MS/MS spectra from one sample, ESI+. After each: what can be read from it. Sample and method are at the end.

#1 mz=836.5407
peaks = {184.0730: 100, 651.5327: 62, 341.3040: (35, "C21H41O3+"), 749.4966: 28, 653.4752: 17, 207.9973: 15, 695.4857: 14, 793.4548: 10, 618.3085: 9, 119.0853: (9, "C9H11+"), 777.4728: 9, 131.0848: (8, "C10H11+"), 95.0856: (8, "C7H11+"), 91.0543: (8, "C7H7+")}
ID: Level 3: PS 40:6 | C46H78NO10P | [M+H]+. tR 2032 s.

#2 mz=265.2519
peaks = {265.2521: (100, "C18H33O+ (precursor)"), 247.2417: (20, "C18H31+ (H2O lost)"), 97.1011: (14, "C7H13+"), 95.0855: (13, "C7H11+"), 135.1166: (11, "C10H15+"), 109.1011: (11, "C8H13+"), 149.1323: (8, "C11H17+"), 111.1167: (8, "C8H15+"), 121.1011: (8, "C9H13+"), 111.0803: (6, "C7H11O+"), 123.1166: (6, "C9H15+"), 163.1478: (5, "C12H19+"), 97.0648: (4, "C6H9O+"), 137.1322: (3, "C10H17+")}
ID: The ion is C18H33O+. Class: Fatty Acyls. Confidence 1.00. tR 2033 s.

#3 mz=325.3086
peaks = {95.0855: (100, "C7H11+"), 109.1010: (84, "C8H13+"), 257.2470: (83, "C16H33O2+ (C5H8 lost)"), 123.1167: (65, "C9H15+"), 97.1012: (55, "C7H13+"), 265.9890: 33, 137.1322: (28, "C10H17+"), 111.1163: (22, "C8H15+"), 151.1479: (22, "C11H19+"), 271.2663: 18, 163.1474: (15, "C12H19+"), 277.2092: 13}
ID: Ion formula probably C21H41O2+. Confidence 0.79. tR 2034 s.

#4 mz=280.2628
peaks = {280.2628: (100, "C18H34NO+ (precursor)"), 263.2365: (68, "C18H31O+ (NH3 lost)"), 245.2258: (42, "C18H29+ (H2O + NH3 lost)"), 95.0854: (9, "C7H11+"), 109.1010: (9, "C8H13+"), 165.1634: (6, "C12H21+"), 123.1166: (6, "C9H15+"), 149.1322: (6, "C11H17+"), 128.1067: (6, "C7H14NO+"), 179.1791: (6, "C13H23+"), 114.0912: (5, "C6H12NO+"), 151.1479: (5, "C11H19+"), 163.1478: (5, "C12H19+"), 142.1223: (5, "C8H16NO+")}
ID: The ion is C18H34NO+. Class: Fatty Acyls. Confidence 1.00. tR 2046 s.

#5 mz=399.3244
peaks = {399.3254: (100, "C27H43O2+ (precursor)"), 381.3148: (57, "C27H41O+ (H2O lost)"), 173.0958: (19, "C12H13O+"), 247.2416: (17, "C18H31+"), 121.0646: (15, "C8H9O+"), 269.1897: (14, "C19H25O+"), 95.0854: (12, "C7H11+"), 109.1011: (11, "C8H13+"), 147.0802: (11, "C10H11O+"), 135.1166: (9, "C10H15+"), 111.1168: (9, "C8H15+"), 363.3040: (9, "C27H39+ (2 H2O lost)"), 187.1113: (8, "C13H15O+"), 255.1741: (8, "C18H23O+")}
ID: Ion formula probably C27H43O2+. Class: Steroids and steroid derivatives. Confidence 0.78. tR 2047 s.

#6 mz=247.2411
peaks = {247.2417: (100, "C18H31+ (precursor)"), 135.1167: (20, "C10H15+"), 149.1324: (16, "C11H17+ (C7H14 lost)"), 121.1011: (13, "C9H13+"), 163.1479: (10, "C12H19+ (C6H12 lost)"), 177.1636: (7, "C13H21+ (C5H10 lost)"), 95.0855: (5, "C7H11+"), 191.1791: (5, "C14H23+ (C4H8 lost)"), 107.0855: (5, "C8H11+"), 109.1011: (4, "C8H13+"), 93.0699: (3, "C7H9+"), 165.1637: (3, "C12H21+ (C6H10 lost)"), 123.1167: (2, "C9H15+"), 205.1948: (2, "C15H25+ (C3H6 lost)")}
ID: The ion is C18H31+. Confidence 1.00. tR 2048 s.

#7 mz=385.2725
peaks = {385.2729: (100, "C25H37O3+ (precursor)"), 93.0697: (62, "C7H9+"), 91.0541: (57, "C7H7+"), 119.0853: (53, "C9H11+"), 131.0852: (49, "C10H11+"), 105.0697: (47, "C8H9+"), 95.0854: (41, "C7H11+"), 107.0853: (37, "C8H11+"), 133.1009: (32, "C10H13+"), 145.1008: (31, "C11H13+"), 117.0696: (30, "C9H9+"), 121.1009: (26, "C9H13+"), 159.1164: (22, "C12H15+"), 147.1165: (19, "C11H15+")}
ID: The ion is C25H37O3+. Confidence 1.00. tR 2089 s.

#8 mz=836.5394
peaks = {184.0729: 100, 651.5317: 83, 653.4744: 38, 341.3032: (33, "C21H41O3+"), 749.4975: 22, 777.4646: (16, "C43H70O10P+ (C3H9N lost)"), 95.0854: (11, "C7H11+"), 109.1010: (10, "C8H13+"), 131.0852: (10, "C10H11+"), 207.9978: 10, 309.2215: (10, "C22H29O+"), 119.0850: (10, "C9H11+"), 91.0544: (8, "C7H7+"), 354.2962: 7}
ID: Lipid: PS 40:6 (C46H78NO10P, [M+H]+). tR 2098 s.

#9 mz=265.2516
peaks = {265.2521: (100, "C18H33O+ (precursor)"), 97.1011: (30, "C7H13+"), 95.0855: (29, "C7H11+"), 109.1011: (23, "C8H13+"), 247.2416: (23, "C18H31+ (H2O lost)"), 135.1167: (23, "C10H15+"), 121.1010: (18, "C9H13+"), 111.1167: (16, "C8H15+"), 149.1322: (15, "C11H17+"), 111.0803: (14, "C7H11O+"), 97.0647: (12, "C6H9O+"), 123.1166: (11, "C9H15+"), 107.0854: (9, "C8H11+"), 163.1477: (8, "C12H19+")}
ID: The ion is C18H33O+. Class: Fatty Acyls. Confidence 1.00. tR 2100 s.

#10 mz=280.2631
peaks = {280.2631: (100, "C18H34NO+ (precursor)"), 263.2368: (69, "C18H31O+ (NH3 lost)"), 245.2261: (43, "C18H29+ (H2O + NH3 lost)"), 109.1011: (9, "C8H13+"), 95.0855: (8, "C7H11+"), 165.1636: (7, "C12H21+"), 123.1167: (6, "C9H15+"), 128.1068: (6, "C7H14NO+"), 179.1793: (5, "C13H23+"), 149.1324: (5, "C11H17+"), 163.1479: (5, "C12H19+"), 151.1480: (5, "C11H19+"), 114.0913: (5, "C6H12NO+"), 135.1167: (5, "C10H15+")}
ID: The ion is C18H34NO+. Class: Fatty Acyls. Confidence 1.00. tR 2111 s.

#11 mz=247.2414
peaks = {247.2414: (100, "C18H31+ (precursor)"), 135.1165: (34, "C10H15+"), 149.1322: (26, "C11H17+ (C7H14 lost)"), 121.1009: (24, "C9H13+"), 163.1477: (17, "C12H19+ (C6H12 lost)"), 107.0854: (11, "C8H11+"), 95.0854: (11, "C7H11+"), 177.1634: (10, "C13H21+ (C5H10 lost)"), 191.1790: (9, "C14H23+ (C4H8 lost)"), 109.1010: (8, "C8H13+"), 93.0697: (7, "C7H9+"), 123.1166: (5, "C9H15+"), 165.1633: (4, "C12H21+ (C6H10 lost)"), 205.1945: (3, "C15H25+ (C3H6 lost)")}
ID: The ion is C18H31+. Confidence 1.00. tR 2117 s.

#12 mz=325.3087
peaks = {271.2628: (100, "C17H35O2+ (C4H6 lost)"), 325.3063: (97, "C21H41O2+ (precursor)"), 253.2522: (17, "C17H33O+ (C4H8O lost)"), 95.0855: (14, "C7H11+"), 109.1011: (12, "C8H13+"), 97.1011: (10, "C7H13+"), 123.1167: (8, "C9H15+"), 137.1322: (6, "C10H17+"), 111.1168: (5, "C8H15+"), 103.0753: (4, "C5H11O2+"), 235.2419: 3}
ID: The ion is C21H41O2+. Confidence 0.94. tR 2122 s.
Possible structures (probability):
  cyclobutyl heptadecanoate, CCCCCCCCCCCCCCCCC(=O)OC1CCC1 as [M+H]+ (0.18)
  CCCCCCCCCCCCCCCCC(=O)OC(C)C(C)O as [M+H-H2O]+ (0.03)
  not listed (0.79)

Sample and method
Sample origin: Mus musculus
Acquired on: LTQ Orbitrap Velos
Method: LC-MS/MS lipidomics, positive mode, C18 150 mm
Material: brain cortex
Treatment: mock (PBS)
Extract: MPLEx chloroform/methanol, lipid phase
Time: 2 days
Strain: C57BL/6J
Study: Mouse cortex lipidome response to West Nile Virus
Tags: omics, lipidomics, WNV
